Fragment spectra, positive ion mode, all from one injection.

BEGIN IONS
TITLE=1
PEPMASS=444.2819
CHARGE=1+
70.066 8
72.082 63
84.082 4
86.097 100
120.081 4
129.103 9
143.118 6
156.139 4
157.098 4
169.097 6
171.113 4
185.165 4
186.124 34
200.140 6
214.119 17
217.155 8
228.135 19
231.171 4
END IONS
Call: Ion C20H38N5O6+, likely [M+H]+ of C20H37N5O6; structure open. Confidence 0.94. RT 9.1 min.
Peak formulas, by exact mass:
70.066 C4H8N+
72.082 C4H10N+
86.097 C5H12N+
129.103 C6H13N2O+
143.118 C7H15N2O+
156.139 C9H18NO+
157.098 C7H13N2O2+
169.097 C8H13N2O2+
171.113 C8H15N2O2+
186.124 C8H16N3O2+
200.140 C9H18N3O2+
214.119 C9H16N3O3+
217.155 C10H21N2O3+
228.135 C10H18N3O3+

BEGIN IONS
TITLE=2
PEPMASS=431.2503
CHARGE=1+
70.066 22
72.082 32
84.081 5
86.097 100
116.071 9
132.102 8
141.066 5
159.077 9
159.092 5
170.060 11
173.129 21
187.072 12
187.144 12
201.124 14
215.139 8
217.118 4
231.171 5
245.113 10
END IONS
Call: Ion C19H35N4O7+, likely [M+H]+ of C19H34N4O7; structure open. Confidence 0.92. RT 9.1 min.
Peak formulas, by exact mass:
70.066 C4H8N+
72.082 C4H10N+
84.081 C5H10N+
86.097 C5H12N+
116.071 C5H10NO2+
132.102 C6H14NO2+
141.066 C6H9N2O2+
159.077 C6H11N2O3+
159.092 C10H11N2+
170.060 C11H8NO+
173.129 C8H17N2O2+
187.072 C7H11N2O4+
187.144 C9H19N2O2+
201.124 C9H17N2O3+
215.139 C10H19N2O3+
231.171 C11H23N2O3+
245.113 C10H17N2O5+

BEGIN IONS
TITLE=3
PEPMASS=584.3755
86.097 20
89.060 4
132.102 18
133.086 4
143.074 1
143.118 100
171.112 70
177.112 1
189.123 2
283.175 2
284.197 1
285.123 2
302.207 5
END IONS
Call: Not annotated. RT 9.1 min.

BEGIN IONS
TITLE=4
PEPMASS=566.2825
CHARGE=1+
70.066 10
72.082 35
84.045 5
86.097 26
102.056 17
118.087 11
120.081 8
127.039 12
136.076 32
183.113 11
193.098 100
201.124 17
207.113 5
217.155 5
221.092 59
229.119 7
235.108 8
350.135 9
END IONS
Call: Ion C26H40N5O9+, likely [M+H]+ of C26H39N5O9; structure open. Confidence 0.95. RT 9.1 min.
Peak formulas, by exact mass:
70.066 C4H8N+
72.082 C4H10N+
84.045 C4H6NO+
86.097 C5H12N+
102.056 C4H8NO2+
118.087 C5H12NO2+
120.081 C8H10N+
127.039 C6H7O3+
136.076 C8H10NO+
183.113 C9H15N2O2+
193.098 C10H13N2O2+
201.124 C9H17N2O3+
207.113 C11H15N2O2+
217.155 C10H21N2O3+
221.092 C11H13N2O3+
229.119 C10H17N2O4+
235.108 C12H15N2O3+
350.135 C16H20N3O6+
Candidates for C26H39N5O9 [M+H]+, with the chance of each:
CC(C)C(NC(=O)C(NC(=O)C(CCC(=O)O)NC(=O)C(Cc1ccc(O)cc1)NC(=O)CN)C(C)C)C(=O)O (in silico): 0.13
not listed: 0.87

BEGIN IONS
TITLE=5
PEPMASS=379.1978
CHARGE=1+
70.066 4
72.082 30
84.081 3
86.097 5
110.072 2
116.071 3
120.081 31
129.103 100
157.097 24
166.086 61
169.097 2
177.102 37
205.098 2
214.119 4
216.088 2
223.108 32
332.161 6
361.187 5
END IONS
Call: Ion C18H27N4O5+, likely [M+H]+ of C18H26N4O5; structure open. Likely class: Polypeptides. Confidence 0.99. RT 9.1 min.
Peak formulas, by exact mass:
72.082 C4H10N+
86.097 C5H12N+
120.081 C8H10N+
129.103 C6H13N2O+
157.097 C7H13N2O2+
166.086 C9H12NO2+
177.102 C10H13N2O+
223.108 C11H15N2O3+
332.161 C17H22N3O4+ (loss of CH5NO)
361.187 C18H25N4O4+ (loss of H2O)
Candidates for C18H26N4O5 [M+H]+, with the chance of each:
CC(C)C(NC(=O)CN)C(=O)NCC(=O)NC(Cc1ccccc1)C(=O)O (in silico): 0.21
not listed: 0.79

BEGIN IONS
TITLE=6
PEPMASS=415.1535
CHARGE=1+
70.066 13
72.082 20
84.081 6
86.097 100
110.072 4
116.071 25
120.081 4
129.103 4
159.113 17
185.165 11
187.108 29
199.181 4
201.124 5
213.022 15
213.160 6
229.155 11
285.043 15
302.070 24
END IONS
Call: Ion C18H27N2O7S+, likely [M+H]+ of C18H26N2O7S; structure open. Likely class: Carboxylic acids and derivatives. Confidence 0.81. RT 9.1 min.
Peak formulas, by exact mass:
70.066 C4H8N+
72.082 C4H10N+
84.081 C5H10N+
86.097 C5H12N+
116.071 C5H10NO2+
159.113 C7H15N2O2+
185.165 C10H21N2O+
187.108 C8H15N2O3+
201.124 C9H17N2O3+
213.022 C9H9O4S+
213.160 C11H21N2O2+
229.155 C11H21N2O3+
285.043 C12H13O6S+
302.070 C12H16NO6S+

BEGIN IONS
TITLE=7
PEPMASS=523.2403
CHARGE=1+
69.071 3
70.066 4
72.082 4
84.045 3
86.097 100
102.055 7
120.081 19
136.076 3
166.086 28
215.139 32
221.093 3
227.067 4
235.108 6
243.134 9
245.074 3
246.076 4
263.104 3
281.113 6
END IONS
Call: Ion formula C24H35N4O9+; adduct and structure open. Confidence 0.99. RT 9.1 min.
Peak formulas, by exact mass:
72.082 C4H10N+
86.097 C5H12N+
102.055 C4H8NO2+
120.081 C8H10N+
166.086 C9H12NO2+
215.139 C10H19N2O3+
227.067 C9H11N2O5+
235.108 C12H15N2O3+
243.134 C11H19N2O4+
246.076 C13H12NO4+
281.113 C13H17N2O5+

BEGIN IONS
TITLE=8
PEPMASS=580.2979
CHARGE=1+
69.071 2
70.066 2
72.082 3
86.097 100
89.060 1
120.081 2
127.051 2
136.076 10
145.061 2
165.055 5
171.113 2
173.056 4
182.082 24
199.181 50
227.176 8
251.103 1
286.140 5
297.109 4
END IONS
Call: Unassigned. RT 9.1 min.

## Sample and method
Source: Mus musculus
Mass spectrometer: Q-Exactive
Preparation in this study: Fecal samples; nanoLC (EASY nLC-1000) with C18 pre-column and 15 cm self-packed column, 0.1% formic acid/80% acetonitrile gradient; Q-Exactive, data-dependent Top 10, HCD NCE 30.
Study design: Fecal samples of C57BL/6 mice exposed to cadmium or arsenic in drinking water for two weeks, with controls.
Method: nanoLC Q-Exactive positive DDA
Strain: C57BL/6
Time: 2 weeks exposure
Medium: drinking water
Material: feces
Data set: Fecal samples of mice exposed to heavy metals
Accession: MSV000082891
